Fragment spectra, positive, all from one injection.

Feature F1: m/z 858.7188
109.103 | 2%
111.117 | 4% C8H15+
135.110 | 2%
135.117 | 7% C10H15+
147.111 | 3%
147.119 | 6%
149.138 | 6%
150.139 | 3%
151.150 | 3%
161.127 | 5%
161.136 | 6%
175.143 | 4%
189.163 | 3%
221.227 | 2%
243.208 | 6% C18H27+
247.252 | 2%
257.225 | 2%
258.220 | 2%
261.266 | 2%
285.182 | 4%
287.269 | 3%
391.281 | 5% C24H39O4+
392.270 | 10%
397.385 | 100% C29H49+
398.383 | 32% C28H48N+
399.382 | 3%
399.404 | 3%
What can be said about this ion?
Ion formula C53H96NO7+; adduct and structure open. Likely class: Steroids and steroid derivatives. Observed at 373 s. CE 20.

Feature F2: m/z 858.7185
135.118 | 5% C10H15+
147.115 | 5% C11H15+
149.131 | 4%
161.131 | 6% C12H17+
165.168 | 3%
175.146 | 6%
189.162 | 5% C14H21+
203.176 | 7%
204.186 | 2%
215.186 | 2%
229.199 | 6%
243.208 | 4% C18H27+
257.226 | 2%
315.299 | 6%
323.166 | 4%
373.277 | 2%
391.295 | 4%
397.382 | 100% C29H49+
398.379 | 20% C28H48N+
398.395 | 22% C25H52NO2+
409.294 | 2%
What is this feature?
Ion formula C53H96NO7+; adduct and structure open. Likely class: Steroids and steroid derivatives. Observed at 377 s. CE 20.

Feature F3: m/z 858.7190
125.132 | 2% C9H17+
147.111 | 2%
147.119 | 4% C11H15+
149.133 | 2%
161.130 | 3%
161.139 | 3%
175.139 | 2%
216.185 | 3%
243.209 | 2% C18H27+
243.220 | 2%
326.086 | 3%
391.285 | 5%
397.338 | 3%
397.364 | 29%
397.381 | 100% C29H49+
398.374 | 21%
398.391 | 30%
399.389 | 7%
409.292 | 5%
What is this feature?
Tentative: *OCC1OC(OC2CCC3(C)C(=CCC4C3CCC3(C)C(C(C)CCC(CC)C(C)C)CCC43)C2)C(O)C(O)C1O with * = one 18:1 acyl chain (C53H92O7, [M+NH4]+). Double-bond position and branching are not determined. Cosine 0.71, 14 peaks. Observed at 377 s. CE 20.

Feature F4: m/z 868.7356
121.103 | 10% C9H13+
133.107 | 3%
135.122 | 4%
147.125 | 5%
189.173 | 6%
199.154 | 8%
259.214 | 9%
261.224 | 17%
262.225 | 7%
313.269 | 3%
317.249 | 8% C21H33O2+
333.244 | 4% C21H33O3+
335.272 | 6% C25H35+
562.497 | 20% C39H64NO+
571.470 | 4% C37H63O4+
573.487 | 100% C37H65O4+
574.464 | 15%
574.492 | 43%
574.527 | 4%
575.495 | 13%
595.464 | 35%
595.492 | 23% C36H67O6+
596.457 | 22%
596.493 | 21% C35H66NO6+
771.742 | 4%
851.711 | 12% C55H95O6+ loss of NH3
852.684 | 4%
868.733 | 38% precursor
What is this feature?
Ion formula C55H98NO6+; adduct and structure open. Likely class: Glycerolipids. Observed at 460 s. CE 20.

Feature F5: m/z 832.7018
109.101 | 3% C8H13+
123.100 | 4%
135.121 | 7%
136.118 | 2%
147.113 | 3%
147.120 | 5%
161.134 | 4% C12H17+
219.215 | 2%
239.235 | 3% C16H31O+
243.216 | 7%
244.227 | 4%
247.243 | 6% C18H31+
261.248 | 4%
287.274 | 3% C21H35+
288.268 | 4%
301.297 | 3%
315.293 | 2%
397.341 | 5%
397.383 | 100% C29H49+
398.389 | 40%
399.394 | 5%
401.261 | 3%
401.288 | 4%
402.304 | 3%
Which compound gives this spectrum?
Level 3: C51H90O7 | [M+NH4]+ | Sitoindoside I or isomer | CCCCCCCCCCCCCCCC(=O)OCC1OC(OC2CCC3(C)C(=CCC4C3CCC3(C)C(C(C)CCC(CC)C(C)C)CCC43)C2)C(O)C(O)C1O Chain, branch and double-bond positions are not determined. Compound class: Steroids and steroid derivatives. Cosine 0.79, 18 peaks. Observed at 372 s. CE 20.

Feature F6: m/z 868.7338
107.088 | 5%
117.072 | 4%
121.103 | 6%
149.136 | 6%
161.138 | 6%
165.097 | 5%
173.136 | 5%
175.149 | 5% C13H19+
240.224 | 5%
259.199 | 8%
261.220 | 23% C18H29O+
313.265 | 4%
317.243 | 7%
335.251 | 4%
452.383 | 4%
573.432 | 4%
573.485 | 100% C37H65O4+
574.487 | 56% C36H64NO4+
574.532 | 5% C41H68N+
575.506 | 10% C37H67O4+
578.039 | 18%
595.479 | 69%
596.450 | 13%
596.484 | 26%
851.699 | 11%
852.726 | 5%
853.724 | 4%
868.741 | 29% precursor
Identity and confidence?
Ion formula C55H98NO6+; adduct and structure open. Likely class: Glycerolipids. Observed at 461 s. CE 20.

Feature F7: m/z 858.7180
121.102 | 4% C9H13+
133.101 | 4%
135.113 | 5%
149.131 | 3%
161.132 | 5% C12H17+
175.143 | 6%
189.169 | 2%
203.182 | 13%
229.199 | 2%
243.210 | 4%
257.226 | 3%
261.244 | 2%
373.283 | 3%
391.285 | 4%
397.383 | 100% C29H49+
398.387 | 38%
409.286 | 2%
410.300 | 2%
427.297 | 5% C31H39O+
What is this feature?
[M+NH4]+ of C53H92O7: Sitoindoside II, CCCCCCCCC=CCCCCCCCC(=O)OCC1OC(OC2CCC3(C)C(=CCC4C3CCC3(C)C(C(C)CCC(CC)C(C)C)CCC43)C2)C(O)C(O)C1O, or an isomer much like it. Likely class: Steroids and steroid derivatives. Observed at 373 s. CE 20.
Possible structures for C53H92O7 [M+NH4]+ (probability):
- Sitoindoside II, CCCCCCCCC=CCCCCCCCC(=O)OCC1OC(OC2CCC3(C)C(=CCC4C3CCC3(C)C(C(C)CCC(CC)C(C)C)CCC43)C2)C(O)C(O)C1O 0.40
- none of these 0.60

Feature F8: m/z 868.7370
113.095 | 25% C7H13O+
121.105 | 9%
123.117 | 5% C9H15+
149.136 | 5%
159.118 | 18% C12H15+
161.134 | 12% C12H17+
173.137 | 7%
237.215 | 4%
243.215 | 7%
249.180 | 4%
261.217 | 9%
299.244 | 6%
317.250 | 21% C21H33O2+
335.272 | 5% C25H35+
521.422 | 6% C32H57O5+
571.443 | 9%
571.473 | 6% C37H63O4+
573.479 | 100%
573.524 | 8% C38H69O3+
574.471 | 13%
574.489 | 29% C36H64NO4+
575.510 | 4%
595.431 | 7%
595.472 | 53% C39H63O4+
596.472 | 24% C38H62NO4+
851.703 | 20%
852.688 | 43%
852.727 | 6%
What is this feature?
Ion formula C55H98NO6+; adduct and structure open. Likely class: Glycerolipids. Observed at 460 s. CE 20.

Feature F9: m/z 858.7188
133.106 | 2%
135.117 | 4% C10H15+
147.117 | 3% C11H15+
149.137 | 2%
161.132 | 5% C12H17+
175.154 | 2%
193.201 | 2%
215.182 | 3%
243.209 | 4%
391.284 | 3% C24H39O4+
397.383 | 100% C29H49+
398.296 | 5%
398.386 | 28%
399.388 | 2%
427.298 | 3% C31H39O+
What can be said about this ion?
Tentative: *OCC1OC(OC2CCC3(C)C(=CCC4C3CCC3(C)C(C(C)CCC(CC)C(C)C)CCC43)C2)C(O)C(O)C1O with * = one 18:1 acyl chain (C53H92O7, [M+NH4]+). The chain is known only by its carbons and double bonds. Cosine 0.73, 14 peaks. Observed at 374 s. CE 20.

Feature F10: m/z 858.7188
105.035 | 3%
109.105 | 3%
121.102 | 2%
135.118 | 4%
147.116 | 15% C11H15+
149.134 | 5% C11H17+
161.118 | 3%
161.128 | 6%
175.143 | 5%
175.152 | 3%
179.165 | 3%
201.169 | 2%
215.183 | 2%
243.212 | 6% C18H27+
254.208 | 3%
258.253 | 4%
274.268 | 2%
275.281 | 3%
285.253 | 3%
287.272 | 2%
302.295 | 4%
391.269 | 6% C20H39O7+
391.295 | 3%
397.382 | 100% C29H49+
398.390 | 28%
399.403 | 3%
409.293 | 5%
427.306 | 3%
What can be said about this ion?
[M+NH4]+ of C53H92O7: Sitoindoside II, CCCCCCCCC=CCCCCCCCC(=O)OCC1OC(OC2CCC3(C)C(=CCC4C3CCC3(C)C(C(C)CCC(CC)C(C)C)CCC43)C2)C(O)C(O)C1O, or an isomer much like it. Likely class: Steroids and steroid derivatives. Observed at 373 s. CE 20.
Possible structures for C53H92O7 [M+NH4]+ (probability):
- Sitoindoside II, CCCCCCCCC=CCCCCCCCC(=O)OCC1OC(OC2CCC3(C)C(=CCC4C3CCC3(C)C(C(C)CCC(CC)C(C)C)CCC43)C2)C(O)C(O)C1O 0.35
- none of these 0.65

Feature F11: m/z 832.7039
147.117 | 5% C11H15+
149.131 | 10% C11H17+
149.139 | 3%
151.146 | 2%
161.136 | 6%
189.161 | 2%
216.155 | 14%
217.190 | 2%
239.231 | 5%
244.216 | 4%
261.251 | 2%
287.270 | 2%
301.289 | 4%
383.291 | 5% C26H39O2+
397.385 | 100% C29H49+
398.387 | 44%
399.392 | 4%
401.299 | 7%
Identity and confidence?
Formula C51H90O7, ion [M+NH4]+. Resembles Sitoindoside I (CCCCCCCCCCCCCCCC(=O)OCC1OC(OC2CCC3(C)C(=CCC4C3CCC3(C)C(C(C)CCC(CC)C(C)C)CCC43)C2)C(O)C(O)C1O) but not peak for peak; possibly an isomer. Chain isomers are possible. Observed at 370 s. CE 20.

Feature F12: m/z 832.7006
108.052 | 4%
109.031 | 3%
111.118 | 5% C8H15+
133.102 | 4%
135.119 | 5%
147.114 | 10%
148.132 | 3%
161.128 | 6%
179.186 | 4%
203.176 | 4%
215.176 | 6%
243.202 | 4%
243.213 | 3% C18H27+
261.248 | 4%
261.261 | 4%
275.259 | 4% C16H35O3+
275.272 | 4%
287.270 | 11% C21H35+
299.275 | 5% C22H35+
315.305 | 7% C23H39+
383.276 | 5%
397.382 | 100% C29H49+
398.376 | 22%
398.393 | 33%
399.371 | 8%
401.288 | 18%
414.140 | 18%
478.321 | 5%
Best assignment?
Formula C51H90O7, ion [M+NH4]+. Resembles Sitoindoside I (CCCCCCCCCCCCCCCC(=O)OCC1OC(OC2CCC3(C)C(=CCC4C3CCC3(C)C(C(C)CCC(CC)C(C)C)CCC43)C2)C(O)C(O)C1O) but not peak for peak; possibly an isomer. The spectrum does not place double bonds or branches. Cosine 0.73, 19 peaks. Observed at 372 s. CE 20.

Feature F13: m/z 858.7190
106.986 | 2%
135.119 | 7% C10H15+
147.115 | 6% C11H15+
147.123 | 2%
149.132 | 2%
161.134 | 2%
163.154 | 3%
175.146 | 5%
189.167 | 4%
203.184 | 3%
243.212 | 5% C18H27+
257.230 | 3%
285.253 | 3%
391.286 | 4% C24H39O4+
397.380 | 100% C29H49+
398.384 | 25%
399.386 | 3%
409.299 | 2%
427.305 | 3%
858.706 | 3%
Which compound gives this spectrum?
[M+NH4]+ of C53H92O7: Sitoindoside II, CCCCCCCCC=CCCCCCCCC(=O)OCC1OC(OC2CCC3(C)C(=CCC4C3CCC3(C)C(C(C)CCC(CC)C(C)C)CCC43)C2)C(O)C(O)C1O, or an isomer much like it. Likely class: Steroids and steroid derivatives. Observed at 376 s. CE 20.
Possible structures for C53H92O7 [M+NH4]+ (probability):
- Sitoindoside II, CCCCCCCCC=CCCCCCCCC(=O)OCC1OC(OC2CCC3(C)C(=CCC4C3CCC3(C)C(C(C)CCC(CC)C(C)C)CCC43)C2)C(O)C(O)C1O 0.39
- none of these 0.61

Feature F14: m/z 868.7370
109.107 | 7%
121.100 | 21% C9H13+
125.101 | 11%
161.139 | 24%
165.161 | 12%
173.135 | 7%
203.190 | 16%
243.209 | 14% C18H27+
261.228 | 44%
317.244 | 60% C21H33O2+
319.242 | 8% C24H31+
321.084 | 17%
429.866 | 11%
521.446 | 6%
571.482 | 13%
573.481 | 100%
573.505 | 92% C34H69O6+
574.494 | 91%
575.501 | 31% C37H67O4+
576.498 | 7%
595.449 | 77%
595.479 | 43%
596.451 | 22%
596.482 | 39%
597.469 | 15%
851.705 | 7% C55H95O6+ loss of NH3
852.722 | 21%
853.706 | 11%
Identity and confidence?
Ion formula C55H98NO6+; adduct and structure open. Likely class: Glycerolipids. Observed at 460 s. CE 20.

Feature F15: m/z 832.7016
109.028 | 2%
119.086 | 3%
121.107 | 4%
123.117 | 5% C9H15+
127.036 | 2%
127.048 | 2%
135.121 | 2%
137.138 | 2%
147.115 | 6%
148.119 | 3%
151.147 | 6% C11H19+
161.127 | 2%
175.146 | 3%
203.175 | 4%
215.181 | 6% C16H23+
243.212 | 4% C18H27+
261.258 | 2% C19H33+
271.241 | 2% C20H31+
285.252 | 4%
299.273 | 3% C22H35+
301.280 | 2%
301.293 | 2%
383.285 | 5%
397.381 | 100% C29H49+
398.386 | 24%
399.387 | 3%
401.284 | 5% C29H37O+
403.904 | 6%
Which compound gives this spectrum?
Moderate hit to Sitoindoside I, C12CC=C3CC(OC4OC(COC(=O)CCCCCCCCCCCCCCC)C(O)C(O)C4O)CCC3(C)C1CCC1(C)C(C(C)CCC(CC)C(C)C)CCC21; C51H90O7 as [M+NH4]+. The formula is firmer than the structure. Chain isomers are possible. Class: Lipids and lipid-like molecules / Steroids and steroid derivatives. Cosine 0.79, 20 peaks. Observed at 371 s. CE 20.

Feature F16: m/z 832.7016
121.104 | 2%
123.118 | 14% C9H15+
135.115 | 6%
143.154 | 2%
145.055 | 3%
147.112 | 3%
147.119 | 4%
161.136 | 9%
163.147 | 3% C12H19+
175.150 | 5% C13H19+
179.187 | 2%
189.154 | 2%
191.185 | 2%
221.224 | 2%
243.200 | 3%
257.223 | 3%
257.236 | 3%
261.254 | 8%
286.255 | 3%
287.274 | 2% C21H35+
301.291 | 3%
341.318 | 2%
383.283 | 7%
397.382 | 100% C29H49+
398.386 | 34%
401.287 | 7%
689.816 | 4%
What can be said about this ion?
Tentative: Sitoindoside I (C51H90O7, [M+NH4]+), CCCCCCCCCCCCCCCC(=O)OCC1OC(OC2CCC3(C)C(=CCC4C3CCC3(C)C(C(C)CCC(CC)C(C)C)CCC43)C2)C(O)C(O)C1O, or a close isomer. Chain isomers are possible. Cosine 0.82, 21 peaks. Observed at 371 s. CE 20.

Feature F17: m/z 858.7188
109.104 | 2%
121.100 | 4% C9H13+
135.116 | 8% C10H15+
147.117 | 5% C11H15+
161.129 | 4%
161.137 | 3%
175.152 | 2%
203.182 | 4%
215.176 | 4%
217.183 | 4%
261.267 | 2%
283.255 | 2%
328.315 | 3%
391.286 | 3%
397.384 | 100% C29H49+
398.388 | 28%
409.293 | 4%
410.297 | 2%
What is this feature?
[M+NH4]+ of C53H92O7: Sitoindoside II, CCCCCCCCC=CCCCCCCCC(=O)OCC1OC(OC2CCC3(C)C(=CCC4C3CCC3(C)C(C(C)CCC(CC)C(C)C)CCC43)C2)C(O)C(O)C1O, or an isomer much like it. Likely class: Steroids and steroid derivatives. Observed at 374 s. CE 20.
Possible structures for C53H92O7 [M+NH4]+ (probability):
- Sitoindoside II, CCCCCCCCC=CCCCCCCCC(=O)OCC1OC(OC2CCC3(C)C(=CCC4C3CCC3(C)C(C(C)CCC(CC)C(C)C)CCC43)C2)C(O)C(O)C1O 0.40
- none of these 0.60

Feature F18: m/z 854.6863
121.107 | 2%
135.123 | 2%
147.121 | 7%
148.124 | 2%
149.135 | 2%
157.105 | 2%
161.138 | 4%
163.154 | 2%
165.159 | 7%
175.151 | 3%
193.194 | 2%
200.105 | 2%
203.186 | 3%
229.197 | 7% C17H25+
243.214 | 6%
261.266 | 4%
273.207 | 3%
275.270 | 2%
277.200 | 3%
289.275 | 3%
301.289 | 3%
369.244 | 2%
397.384 | 100% C29H49+
398.380 | 21% C28H48N+
398.409 | 3%
399.387 | 5%
401.488 | 2%
405.269 | 2%
Identity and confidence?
Ion formula C53H92NO7+; adduct and structure open. Likely class: Steroids and steroid derivatives. Observed at 341 s. CE 20.

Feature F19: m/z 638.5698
109.102 | 5% C8H13+
135.117 | 4% C10H15+
137.138 | 2%
155.147 | 2%
248.250 | 2%
265.259 | 3%
339.292 | 100%
340.288 | 8% C20H38NO3+
340.303 | 8% C24H38N+
341.298 | 3%
603.505 | 10%
603.540 | 24% C39H71O4+ loss of H2O + NH3
603.574 | 8%
604.539 | 30%
605.536 | 2%
621.526 | 2%
621.594 | 5%
What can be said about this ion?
Ion formula C39H76NO5+; adduct and structure open. Likely class: Glycerolipids. Observed at 330 s. CE 20.

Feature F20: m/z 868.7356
119.088 | 5%
133.103 | 8% C10H13+
135.119 | 8%
147.116 | 7% C11H15+
149.133 | 5% C11H17+
187.152 | 4%
241.184 | 4%
243.206 | 7%
261.227 | 18%
313.280 | 5%
317.246 | 5% C21H33O2+
335.249 | 5%
396.929 | 3%
521.423 | 3%
571.477 | 3%
573.484 | 100% C37H65O4+
573.696 | 5%
574.477 | 12% C36H64NO4+
574.499 | 20% C33H68NO6+
575.500 | 7%
576.496 | 4%
595.465 | 46%
596.476 | 18%
597.444 | 7%
597.474 | 7%
851.692 | 7%
852.707 | 3%
868.731 | 26% precursor
What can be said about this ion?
Ion formula C55H98NO6+; adduct and structure open. Likely class: Glycerolipids. Observed at 460 s. CE 20.

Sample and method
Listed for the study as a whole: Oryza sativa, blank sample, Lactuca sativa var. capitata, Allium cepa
Acquired on: Waters Xevo G2 Q-Tof
This injection: organism: Diospyros kaki; tissue: fruit storage parenchyma(fruit flesh)
Dataset: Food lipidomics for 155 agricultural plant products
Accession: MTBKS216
